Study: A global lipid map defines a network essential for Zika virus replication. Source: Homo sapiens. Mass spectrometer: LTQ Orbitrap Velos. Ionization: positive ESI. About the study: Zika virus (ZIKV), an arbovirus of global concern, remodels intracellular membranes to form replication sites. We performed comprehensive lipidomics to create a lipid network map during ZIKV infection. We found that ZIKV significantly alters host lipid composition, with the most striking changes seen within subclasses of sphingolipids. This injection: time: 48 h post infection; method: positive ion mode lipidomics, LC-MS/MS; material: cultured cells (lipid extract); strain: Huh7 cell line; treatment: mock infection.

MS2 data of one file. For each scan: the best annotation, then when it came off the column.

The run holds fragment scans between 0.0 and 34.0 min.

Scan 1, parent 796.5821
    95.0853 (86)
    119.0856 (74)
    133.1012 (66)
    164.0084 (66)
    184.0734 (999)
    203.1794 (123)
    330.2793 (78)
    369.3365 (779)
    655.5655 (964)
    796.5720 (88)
Ion formula C45H83NO8P+; adduct and structure open. RT = 1342 s.
Peak formulas, by exact mass: 95.0853 C7H11+ | 119.0856 C9H11+ | 133.1012 C10H13+ | 184.0734 C5H15NO4P+ | 203.1794 C15H23+ | 330.2793 C22H36NO+ | 369.3365 C23H45O3+ | 655.5655 C43H75O4+

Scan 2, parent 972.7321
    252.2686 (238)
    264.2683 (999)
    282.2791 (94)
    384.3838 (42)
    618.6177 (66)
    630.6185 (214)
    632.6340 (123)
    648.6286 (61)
Likely formula C54H101NO13 ([M+H]+, ion C54H102NO13+). RT = 1423 s.
Peak formulas, by exact mass: 252.2686 C17H34N+ | 264.2683 C18H34N+ | 282.2791 C18H36NO+ | 384.3838 C24H50NO2+ | 618.6177 C41H80NO2+ | 630.6185 C42H80NO2+ | 632.6340 C42H82NO2+ | 648.6286 C42H82NO3+

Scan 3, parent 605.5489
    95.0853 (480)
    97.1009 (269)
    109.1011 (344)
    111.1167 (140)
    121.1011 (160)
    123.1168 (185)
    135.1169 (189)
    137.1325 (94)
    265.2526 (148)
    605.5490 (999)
Likely formula C39H74O5 ([M+H-H2O]+, ion C39H73O4+). Likely class: Glycerolipids. RT = 1448 s.
Peak formulas, by exact mass: 95.0853 C7H11+ | 97.1009 C7H13+ | 109.1011 C8H13+ | 111.1167 C8H15+ | 121.1011 C9H13+ | 123.1168 C9H15+ | 135.1169 C10H15+ | 137.1325 C10H17+ | 265.2526 C18H33O+ | 605.5490 C39H73O4+ (precursor)

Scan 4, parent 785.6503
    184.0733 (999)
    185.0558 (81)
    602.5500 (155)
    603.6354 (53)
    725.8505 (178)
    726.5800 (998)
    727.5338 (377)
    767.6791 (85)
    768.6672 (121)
Likely formula C45H89N2O6P ([M+H]+, ion C45H90N2O6P+). RT = 1313 s.
Peak formulas, by exact mass: 184.0733 C5H15NO4P+ | 602.5500 C39H72NO3+ | 726.5800 C42H81NO6P+

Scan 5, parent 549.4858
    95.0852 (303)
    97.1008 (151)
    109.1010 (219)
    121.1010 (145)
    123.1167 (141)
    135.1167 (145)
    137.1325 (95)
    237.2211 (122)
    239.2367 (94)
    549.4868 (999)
Likely formula C35H66O5 ([M+H-H2O]+, ion C35H65O4+). RT = 1319 s.
Peak formulas, by exact mass: 95.0852 C7H11+ | 97.1008 C7H13+ | 109.1010 C8H13+ | 121.1010 C9H13+ | 123.1167 C9H15+ | 135.1167 C10H15+ | 137.1325 C10H17+ | 237.2211 C16H29O+ | 239.2367 C16H31O+ | 549.4868 C35H65O4+ (precursor)

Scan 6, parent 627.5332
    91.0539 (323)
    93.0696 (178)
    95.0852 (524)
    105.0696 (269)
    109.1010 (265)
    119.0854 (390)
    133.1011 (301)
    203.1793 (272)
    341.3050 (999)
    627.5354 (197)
Likely formula C41H72O5 ([M+H-H2O]+, ion C41H71O4+). RT = 1256 s.
Peak formulas, by exact mass: 91.0539 C7H7+ | 93.0696 C7H9+ | 95.0852 C7H11+ | 105.0696 C8H9+ | 109.1010 C8H13+ | 119.0854 C9H11+ | 133.1011 C10H13+ | 203.1793 C15H23+ | 341.3050 C21H41O3+ | 627.5354 C41H71O4+ (precursor)

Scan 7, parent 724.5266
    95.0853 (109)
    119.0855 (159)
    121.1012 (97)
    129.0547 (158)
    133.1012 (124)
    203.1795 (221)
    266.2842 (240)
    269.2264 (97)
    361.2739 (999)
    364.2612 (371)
Ion formula C41H75NO7P+; adduct and structure open. RT = 1205 s.
Peak formulas, by exact mass: 95.0853 C7H11+ | 119.0855 C9H11+ | 121.1012 C9H13+ | 129.0547 C6H9O3+ | 133.1012 C10H13+ | 203.1795 C15H23+ | 266.2842 C18H36N+ | 269.2264 C20H29+ | 361.2739 C23H37O3+ | 364.2612 C18H39NO4P+

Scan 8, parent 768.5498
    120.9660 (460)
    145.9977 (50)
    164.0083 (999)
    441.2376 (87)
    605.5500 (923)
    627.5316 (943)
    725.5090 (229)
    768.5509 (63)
[M+Na]+ of PE 36:1, C41H80NO8P. RT = 1334 s.
Peak formulas, by exact mass: 145.9977 C2H6NNaO3P+ | 164.0083 C2H8NNaO4P+ | 441.2376 C21H39NaO6P+ | 627.5316 C39H72NaO4+ | 725.5090 C39H75NaO8P+ | 768.5509 C41H80NNaO8P+ (precursor)

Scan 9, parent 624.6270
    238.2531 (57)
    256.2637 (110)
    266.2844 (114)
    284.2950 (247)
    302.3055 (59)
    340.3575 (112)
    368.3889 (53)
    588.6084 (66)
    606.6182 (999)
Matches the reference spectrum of Cer 40:0;O2: C40H81NO3, ion [M+H]+. RT = 1480 s.
Peak formulas, by exact mass: 238.2531 C16H32N+ | 256.2637 C16H34NO+ | 266.2844 C18H36N+ | 284.2950 C18H38NO+ | 302.3055 C18H40NO2+ | 340.3575 C22H46NO+ | 368.3889 C24H50NO+ | 588.6084 C40H78NO+ | 606.6182 C40H80NO2+

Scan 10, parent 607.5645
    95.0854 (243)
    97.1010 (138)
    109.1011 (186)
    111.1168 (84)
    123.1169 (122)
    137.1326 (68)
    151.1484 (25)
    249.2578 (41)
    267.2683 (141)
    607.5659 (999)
Ion formula C39H75O4+; adduct and structure open. Likely class: Glycerolipids. RT = 1495 s.
Peak formulas, by exact mass: 95.0854 C7H11+ | 97.1010 C7H13+ | 109.1011 C8H13+ | 111.1168 C8H15+ | 123.1169 C9H15+ | 137.1326 C10H17+ | 151.1484 C11H19+ | 249.2578 C18H33+ | 267.2683 C18H35O+ | 607.5659 C39H75O4+ (precursor)

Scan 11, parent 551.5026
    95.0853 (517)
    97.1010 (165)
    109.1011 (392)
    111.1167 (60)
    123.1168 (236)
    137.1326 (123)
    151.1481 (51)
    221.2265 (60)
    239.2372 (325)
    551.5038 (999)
Ion formula C35H67O4+; adduct and structure open. RT = 1382 s.
Peak formulas, by exact mass: 95.0853 C7H11+ | 97.1010 C7H13+ | 109.1011 C8H13+ | 111.1167 C8H15+ | 123.1168 C9H15+ | 137.1326 C10H17+ | 151.1481 C11H19+ | 221.2265 C16H29+ | 239.2372 C16H31O+ | 551.5038 C35H67O4+ (precursor)

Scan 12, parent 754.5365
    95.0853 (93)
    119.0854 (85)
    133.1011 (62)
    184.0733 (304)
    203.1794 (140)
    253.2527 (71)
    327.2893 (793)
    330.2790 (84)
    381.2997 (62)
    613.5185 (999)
Ion formula C42H77NO8P+; adduct and structure open. RT = 1199 s.
Peak formulas, by exact mass: 95.0853 C7H11+ | 119.0854 C9H11+ | 133.1011 C10H13+ | 184.0733 C5H15NO4P+ | 203.1794 C15H23+ | 253.2527 C17H33O+ | 327.2893 C20H39O3+ | 330.2790 C22H36NO+ | 381.2997 C23H41O4+ | 613.5185 C40H69O4+

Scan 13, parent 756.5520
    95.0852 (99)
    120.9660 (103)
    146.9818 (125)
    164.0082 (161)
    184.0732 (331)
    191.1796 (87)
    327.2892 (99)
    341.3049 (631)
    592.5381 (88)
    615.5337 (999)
Ion formula C42H79NO8P+; adduct and structure open. RT = 1289 s.
Peak formulas, by exact mass: 95.0852 C7H11+ | 184.0732 C5H15NO4P+ | 191.1796 C14H23+ | 327.2892 C20H39O3+ | 341.3049 C21H41O3+ | 615.5337 C40H71O4+

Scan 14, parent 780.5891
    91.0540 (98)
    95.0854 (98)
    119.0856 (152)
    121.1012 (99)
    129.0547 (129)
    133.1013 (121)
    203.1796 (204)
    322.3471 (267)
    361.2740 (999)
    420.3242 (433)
Ion formula C45H83NO7P+; adduct and structure open. RT = 1377 s.
Peak formulas, by exact mass: 91.0540 C7H7+ | 95.0854 C7H11+ | 119.0856 C9H11+ | 121.1012 C9H13+ | 129.0547 C6H9O3+ | 133.1013 C10H13+ | 203.1796 C15H23+ | 322.3471 C22H44N+ | 361.2740 C23H37O3+

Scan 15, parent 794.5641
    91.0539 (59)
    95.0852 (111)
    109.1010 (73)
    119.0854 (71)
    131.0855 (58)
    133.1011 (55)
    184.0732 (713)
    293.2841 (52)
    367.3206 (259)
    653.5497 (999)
Ion formula C45H81NO8P+; adduct and structure open. RT = 1262 s.
Peak formulas, by exact mass: 91.0539 C7H7+ | 95.0852 C7H11+ | 109.1010 C8H13+ | 119.0854 C9H11+ | 131.0855 C10H11+ | 133.1011 C10H13+ | 184.0732 C5H15NO4P+ | 293.2841 C20H37O+ | 367.3206 C23H43O3+ | 653.5497 C43H73O4+

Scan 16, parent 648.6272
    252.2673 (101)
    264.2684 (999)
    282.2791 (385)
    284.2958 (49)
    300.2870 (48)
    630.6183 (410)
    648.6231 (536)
Fragments are those of a ceramide. Mass fits Cer 18:1;O2/24:1, C42H81NO3, as [M+H]+. RT = 1459 s.
Peak formulas, by exact mass: 252.2673 C17H34N+ | 264.2684 C18H34N+ | 282.2791 C18H36NO+ | 284.2958 C18H38NO+ | 630.6183 C42H80NO2+ | 648.6231 C42H82NO3+ (precursor)

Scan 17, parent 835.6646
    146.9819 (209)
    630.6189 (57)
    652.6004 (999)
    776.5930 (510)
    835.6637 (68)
[M+Na]+ of SM 42:2;O2, C47H93N2O6P. RT = 1359 s.
Peak formulas, by exact mass: 146.9819 C2H5NaO4P+ | 630.6189 C42H80NO2+ | 776.5930 C44H84NNaO6P+ | 835.6637 C47H93N2NaO6P+ (precursor)

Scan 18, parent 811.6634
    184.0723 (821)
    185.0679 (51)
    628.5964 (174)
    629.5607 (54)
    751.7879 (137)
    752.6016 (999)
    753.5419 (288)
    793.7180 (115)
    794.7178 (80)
Fragments are those of a sphingomyelin. Mass fits SM 42:3;O2, C47H91N2O6P, as [M+H]+. RT = 1324 s.
Peak formulas, by exact mass: 184.0723 C5H15NO4P+ | 185.0679 C4H14N2O4P+

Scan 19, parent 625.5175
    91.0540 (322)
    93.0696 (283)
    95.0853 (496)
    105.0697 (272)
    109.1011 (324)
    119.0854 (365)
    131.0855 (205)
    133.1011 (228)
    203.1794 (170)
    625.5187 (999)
Likely formula C41H70O5 ([M+H-H2O]+, ion C41H69O4+). Likely class: Glycerolipids. RT = 1192 s.
Peak formulas, by exact mass: 91.0540 C7H7+ | 93.0696 C7H9+ | 95.0853 C7H11+ | 105.0697 C8H9+ | 109.1011 C8H13+ | 119.0854 C9H11+ | 131.0855 C10H11+ | 133.1011 C10H13+ | 203.1794 C15H23+ | 625.5187 C41H69O4+ (precursor)

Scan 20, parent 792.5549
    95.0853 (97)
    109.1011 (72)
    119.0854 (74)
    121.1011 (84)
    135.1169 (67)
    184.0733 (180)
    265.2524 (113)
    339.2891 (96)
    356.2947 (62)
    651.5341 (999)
Ion formula C45H79NO8P+; adduct and structure open. RT = 1203 s.
Peak formulas, by exact mass: 95.0853 C7H11+ | 109.1011 C8H13+ | 119.0854 C9H11+ | 121.1011 C9H13+ | 135.1169 C10H15+ | 184.0733 C5H15NO4P+ | 265.2524 C18H33O+ | 339.2891 C21H39O3+ | 356.2947 C24H38NO+ | 651.5341 C43H71O4+

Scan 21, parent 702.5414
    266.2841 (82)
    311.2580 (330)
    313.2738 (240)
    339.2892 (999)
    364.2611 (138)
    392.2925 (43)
Likely formula C39H76NO7P ([M+H]+, ion C39H77NO7P+). RT = 1302 s.
Peak formulas, by exact mass: 266.2841 C18H36N+ | 311.2580 C19H35O3+ | 313.2738 C19H37O3+ | 339.2892 C21H39O3+ | 364.2611 C18H39NO4P+ | 392.2925 C20H43NO4P+

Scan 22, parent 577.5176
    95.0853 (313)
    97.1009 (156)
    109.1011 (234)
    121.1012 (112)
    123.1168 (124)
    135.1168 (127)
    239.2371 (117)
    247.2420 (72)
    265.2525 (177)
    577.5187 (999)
Ion formula C37H69O4+; adduct and structure open. RT = 1388 s.
Peak formulas, by exact mass: 95.0853 C7H11+ | 97.1009 C7H13+ | 109.1011 C8H13+ | 121.1012 C9H13+ | 123.1168 C9H15+ | 135.1168 C10H15+ | 239.2371 C16H31O+ | 247.2420 C18H31+ | 265.2525 C18H33O+ | 577.5187 C37H69O4+ (precursor)

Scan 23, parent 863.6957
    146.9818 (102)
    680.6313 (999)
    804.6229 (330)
Likely formula C49H97N2O6P ([M+Na]+, ion C49H97N2NaO6P+). RT = 1448 s.
Peak formulas, by exact mass: 146.9818 C2H5NaO4P+ | 804.6229 C46H88NNaO6P+

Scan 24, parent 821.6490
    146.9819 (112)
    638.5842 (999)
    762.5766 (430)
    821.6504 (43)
Likely formula C46H91N2O6P ([M+Na]+, ion C46H91N2NaO6P+). RT = 1353 s.
Peak formulas, by exact mass: 146.9819 C2H5NaO4P+ | 762.5766 C43H82NNaO6P+ | 821.6504 C46H91N2NaO6P+ (precursor)

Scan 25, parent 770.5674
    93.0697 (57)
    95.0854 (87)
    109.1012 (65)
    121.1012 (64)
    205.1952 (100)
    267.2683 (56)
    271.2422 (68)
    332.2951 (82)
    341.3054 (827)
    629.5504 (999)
PE 38:3, C43H80NO8P, [M+H]+; phosphatidylethanolamine by its class-specific fragments. RT = 1319 s.
Peak formulas, by exact mass: 93.0697 C7H9+ | 95.0854 C7H11+ | 109.1012 C8H13+ | 121.1012 C9H13+ | 205.1952 C15H25+ | 267.2683 C18H35O+ | 271.2422 C20H31+ | 332.2951 C22H38NO+ | 341.3054 C21H41O3+ | 629.5504 C41H73O4+

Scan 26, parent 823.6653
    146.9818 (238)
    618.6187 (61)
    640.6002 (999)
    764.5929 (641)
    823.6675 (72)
Likely formula C46H93N2O6P ([M+Na]+, ion C46H93N2NaO6P+). RT = 1380 s.
Peak formulas, by exact mass: 146.9818 C2H5NaO4P+ | 618.6187 C41H80NO2+ | 764.5929 C43H84NNaO6P+ | 823.6675 C46H93N2NaO6P+ (precursor)

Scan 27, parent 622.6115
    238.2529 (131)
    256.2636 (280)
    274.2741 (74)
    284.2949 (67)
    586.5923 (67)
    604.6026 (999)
Likely formula C40H79NO3 ([M+H]+, ion C40H80NO3+). Likely class: Sphingolipids. RT = 1426 s.
Peak formulas, by exact mass: 238.2529 C16H32N+ | 256.2636 C16H34NO+ | 274.2741 C16H36NO2+ | 284.2949 C18H38NO+ | 586.5923 C40H76NO+ | 604.6026 C40H78NO2+

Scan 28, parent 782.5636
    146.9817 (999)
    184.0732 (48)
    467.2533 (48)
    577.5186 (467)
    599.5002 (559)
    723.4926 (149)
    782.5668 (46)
[M+Na]+ of PC 34:1, C42H82NO8P. RT = 1223 s.
Peak formulas, by exact mass: 146.9817 C2H5NaO4P+ | 467.2533 C23H41NaO6P+ | 599.5002 C37H68NaO4+ | 723.4926 C39H73NaO8P+ | 782.5668 C42H82NNaO8P+ (precursor)
